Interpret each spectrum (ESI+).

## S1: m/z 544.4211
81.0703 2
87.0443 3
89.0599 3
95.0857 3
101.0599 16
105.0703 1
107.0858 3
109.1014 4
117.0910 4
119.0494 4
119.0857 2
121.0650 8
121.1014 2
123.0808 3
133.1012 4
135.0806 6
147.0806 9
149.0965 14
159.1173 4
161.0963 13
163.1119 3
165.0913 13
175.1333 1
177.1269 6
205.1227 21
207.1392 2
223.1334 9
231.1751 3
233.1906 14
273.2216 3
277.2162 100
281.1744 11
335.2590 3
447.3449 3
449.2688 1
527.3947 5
C30H58NO7+; most likely C30H54O7 as [M+NH4]+. No structure assigned. Elutes at 11.1 min.
Assigned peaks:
101.0599: C5H9O2+
121.0650: C8H9O+
135.0806: C9H11O+
147.0806: C10H11O+
149.0965: C10H13O+
161.0963: C11H13O+
165.0913: C10H13O2+
177.1269: C12H17O+
205.1227: C13H17O2+
223.1334: C13H19O3+
233.1906: C16H25O+
277.2162: C18H29O2+
281.1744: C16H25O4+
527.3947: C30H55O7+ loss of NH3

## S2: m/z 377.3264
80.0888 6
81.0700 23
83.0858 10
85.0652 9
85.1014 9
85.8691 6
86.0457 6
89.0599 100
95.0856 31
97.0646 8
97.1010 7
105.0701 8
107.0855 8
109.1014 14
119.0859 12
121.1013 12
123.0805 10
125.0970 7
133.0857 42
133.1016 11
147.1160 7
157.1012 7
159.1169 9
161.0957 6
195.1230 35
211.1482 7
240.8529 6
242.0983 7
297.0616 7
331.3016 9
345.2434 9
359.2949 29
C21H45O5+; most likely C21H44O5 as [M+H]+. No structure assigned. Elutes at 11.1 min.
Assigned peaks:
81.0700: C6H9+
83.0858: C6H11+
85.0652: C5H9O+
85.1014: C6H13+
95.0856: C7H11+
97.0646: C6H9O+
97.1010: C7H13+
105.0701: C8H9+
107.0855: C8H11+
109.1014: C8H13+
119.0859: C9H11+
121.1013: C9H13+
123.0805: C8H11O+
125.0970: C8H13O+
133.1016: C10H13+
147.1160: C11H15+
159.1169: C12H15+
195.1230: C8H19O5+
Structure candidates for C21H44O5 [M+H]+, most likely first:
2-[2-[2-(2-tridecoxyethoxy)ethoxy]ethoxy]ethanol, CCCCCCCCCCCCCOCCOCCOCCOCCO (0.10)
not listed (0.90)

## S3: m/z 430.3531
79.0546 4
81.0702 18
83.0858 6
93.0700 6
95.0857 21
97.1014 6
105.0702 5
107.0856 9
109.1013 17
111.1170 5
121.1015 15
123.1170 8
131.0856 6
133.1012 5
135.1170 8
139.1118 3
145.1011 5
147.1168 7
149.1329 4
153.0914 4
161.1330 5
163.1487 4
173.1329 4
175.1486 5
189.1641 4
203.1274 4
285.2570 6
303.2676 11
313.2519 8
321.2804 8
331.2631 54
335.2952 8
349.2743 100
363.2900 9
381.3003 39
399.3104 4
Composition C24H48NO5+; not identified further. Elutes at 11.2 min.
Assigned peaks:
81.0702: C6H9+
83.0858: C6H11+
93.0700: C7H9+
95.0857: C7H11+
97.1014: C7H13+
105.0702: C8H9+
107.0856: C8H11+
109.1013: C8H13+
111.1170: C8H15+
121.1015: C9H13+
123.1170: C9H15+
131.0856: C10H11+
133.1012: C10H13+
135.1170: C10H15+
145.1011: C11H13+
147.1168: C11H15+
149.1329: C11H17+
161.1330: C12H17+
173.1329: C13H17+
175.1486: C13H19+
285.2570: C21H33+
303.2676: C21H35O+
313.2519: C22H33O+
321.2804: C21H37O2+
331.2631: C22H35O2+ loss of C2H13NO3
335.2952: C22H39O2+ loss of C2H9NO3
349.2743: C22H37O3+ loss of C2H11NO2
363.2900: C23H39O3+ loss of CH9NO2
381.3003: C23H41O4+ loss of CH7NO

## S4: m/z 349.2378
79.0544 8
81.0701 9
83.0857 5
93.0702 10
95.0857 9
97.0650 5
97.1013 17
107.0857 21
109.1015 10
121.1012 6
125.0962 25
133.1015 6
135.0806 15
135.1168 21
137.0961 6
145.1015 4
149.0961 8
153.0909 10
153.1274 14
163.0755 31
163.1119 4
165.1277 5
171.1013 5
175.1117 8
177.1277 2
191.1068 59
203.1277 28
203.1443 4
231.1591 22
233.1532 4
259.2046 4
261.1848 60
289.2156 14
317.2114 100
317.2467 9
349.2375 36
Composition C21H33O4+; not identified further. Elutes at 11.2 min.
Assigned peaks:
79.0544: C6H7+
81.0701: C6H9+
83.0857: C6H11+
93.0702: C7H9+
95.0857: C7H11+
97.0650: C6H9O+
97.1013: C7H13+
107.0857: C8H11+
109.1015: C8H13+
121.1012: C9H13+
125.0962: C8H13O+
133.1015: C10H13+
135.0806: C9H11O+
135.1168: C10H15+
137.0961: C9H13O+
149.0961: C10H13O+
153.0909: C9H13O2+
153.1274: C10H17O+
163.0755: C10H11O2+
163.1119: C11H15O+
165.1277: C11H17O+
171.1013: C9H15O3+
175.1117: C12H15O+
191.1068: C12H15O2+
203.1277: C10H19O4+
203.1443: C14H19O+
231.1591: C12H23O4+
233.1532: C15H21O2+
261.1848: C17H25O2+ loss of C4H8O2
289.2156: C19H29O2+ loss of C2H4O2
317.2114: C20H29O3+ loss of CH4O
349.2375: C21H33O4+ precursor

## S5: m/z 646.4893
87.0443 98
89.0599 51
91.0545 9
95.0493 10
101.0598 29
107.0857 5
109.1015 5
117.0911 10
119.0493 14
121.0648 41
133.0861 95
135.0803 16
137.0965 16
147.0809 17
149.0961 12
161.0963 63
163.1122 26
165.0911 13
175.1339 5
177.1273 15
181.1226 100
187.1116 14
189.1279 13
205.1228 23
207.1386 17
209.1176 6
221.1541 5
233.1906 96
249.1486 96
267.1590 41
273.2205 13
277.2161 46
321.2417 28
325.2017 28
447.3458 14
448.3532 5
C35H68NO9+; most likely C35H64O9 as [M+NH4]+. No structure assigned. Elutes at 11.1 min.
Assigned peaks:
87.0443: C4H7O2+
91.0545: C7H7+
95.0493: C6H7O+
101.0598: C5H9O2+
107.0857: C8H11+
109.1015: C8H13+
117.0911: C6H13O2+
119.0493: C8H7O+
121.0648: C8H9O+
135.0803: C9H11O+
137.0965: C9H13O+
147.0809: C10H11O+
149.0961: C10H13O+
161.0963: C11H13O+
163.1122: C11H15O+
165.0911: C10H13O2+
175.1339: C9H19O3+
177.1273: C12H17O+
181.1226: C11H17O2+
187.1116: C13H15O+
189.1279: C13H17O+
205.1228: C13H17O2+
207.1386: C13H19O2+
209.1176: C12H17O3+
221.1541: C14H21O2+
233.1906: C16H25O+
249.1486: C15H21O3+
267.1590: C15H23O4+
277.2161: C18H29O2+
321.2417: C20H33O3+
325.2017: C18H29O5+

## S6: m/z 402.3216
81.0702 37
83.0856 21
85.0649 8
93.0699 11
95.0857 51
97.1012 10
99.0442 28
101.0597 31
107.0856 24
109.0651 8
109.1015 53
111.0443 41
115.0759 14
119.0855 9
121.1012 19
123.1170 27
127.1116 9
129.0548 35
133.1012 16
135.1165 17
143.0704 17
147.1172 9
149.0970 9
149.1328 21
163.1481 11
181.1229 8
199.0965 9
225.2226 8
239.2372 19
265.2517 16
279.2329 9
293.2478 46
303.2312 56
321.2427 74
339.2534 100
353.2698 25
Composition C22H44NO5+; not identified further. Elutes at 11.1 min.
Assigned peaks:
81.0702: C6H9+
83.0856: C6H11+
85.0649: C5H9O+
93.0699: C7H9+
95.0857: C7H11+
97.1012: C7H13+
99.0442: C5H7O2+
101.0597: C5H9O2+
107.0856: C8H11+
109.0651: C7H9O+
109.1015: C8H13+
111.0443: C6H7O2+
115.0759: C6H11O2+
119.0855: C9H11+
121.1012: C9H13+
123.1170: C9H15+
127.1116: C8H15O+
129.0548: C6H9O3+
133.1012: C10H13+
135.1165: C10H15+
143.0704: C7H11O3+
147.1172: C11H15+
149.0970: C10H13O+
149.1328: C11H17+
163.1481: C12H19+
181.1229: C11H17O2+
199.0965: C10H15O4+
225.2226: C15H29O+
239.2372: C16H31O+
293.2478: C19H33O2+
303.2312: C20H31O2+ loss of C2H13NO3
321.2427: C20H33O3+ loss of C2H11NO2
339.2534: C20H35O4+ loss of C2H9NO
353.2698: C21H37O4+ loss of CH7NO

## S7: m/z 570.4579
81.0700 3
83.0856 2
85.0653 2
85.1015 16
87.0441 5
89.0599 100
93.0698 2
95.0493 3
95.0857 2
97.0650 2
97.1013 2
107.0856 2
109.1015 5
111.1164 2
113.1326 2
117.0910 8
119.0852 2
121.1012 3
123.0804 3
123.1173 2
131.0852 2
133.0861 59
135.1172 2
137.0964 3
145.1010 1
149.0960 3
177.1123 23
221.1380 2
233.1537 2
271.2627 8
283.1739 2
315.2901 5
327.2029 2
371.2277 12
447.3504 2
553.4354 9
C29H64NO9+; most likely C29H60O9 as [M+NH4]+. No structure assigned. Elutes at 11.1 min.
Assigned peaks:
85.1015: C6H13+
87.0441: C4H7O2+
89.0599: C4H9O2+
109.1015: C8H13+
117.0910: C6H13O2+
133.0861: C6H13O3+
177.1123: C8H17O4+
271.2627: C17H35O2+
371.2277: C16H35O9+
Structure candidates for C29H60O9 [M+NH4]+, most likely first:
CCCCCCCCCCCCCOCCOCCOCCOCCOCCOCCOCCOCCO (0.30)
CC(C)CCCCCCCCCCOCCOCCOCCOCCOCCOCCOCCOCCO (0.07)
not listed (0.63)

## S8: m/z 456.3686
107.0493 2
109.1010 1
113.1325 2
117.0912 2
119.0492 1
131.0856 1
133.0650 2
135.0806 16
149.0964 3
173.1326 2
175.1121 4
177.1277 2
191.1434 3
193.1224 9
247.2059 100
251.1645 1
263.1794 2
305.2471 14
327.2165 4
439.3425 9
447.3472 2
C26H50NO5+; most likely C26H46O5 as [M+NH4]+. No structure assigned. Elutes at 11.1 min.
Assigned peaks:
135.0806: C9H11O+
175.1121: C12H15O+
193.1224: C12H17O2+
247.2059: C17H27O+
439.3425: C26H47O5+ loss of NH3
Structure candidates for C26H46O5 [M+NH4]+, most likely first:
CC(O)COC(C)COC(C)COC(C)COc1ccc(C(C)(C)CC(C)(C)C)cc1 (in silico) (0.11)
not listed (0.89)

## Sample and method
Source given for the study: environmental samples
Instrument: Q-Exactive
Preparation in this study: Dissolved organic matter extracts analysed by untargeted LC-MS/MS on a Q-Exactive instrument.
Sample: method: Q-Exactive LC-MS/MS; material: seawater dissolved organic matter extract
Data set: DOM Scripps Pier - 02162016
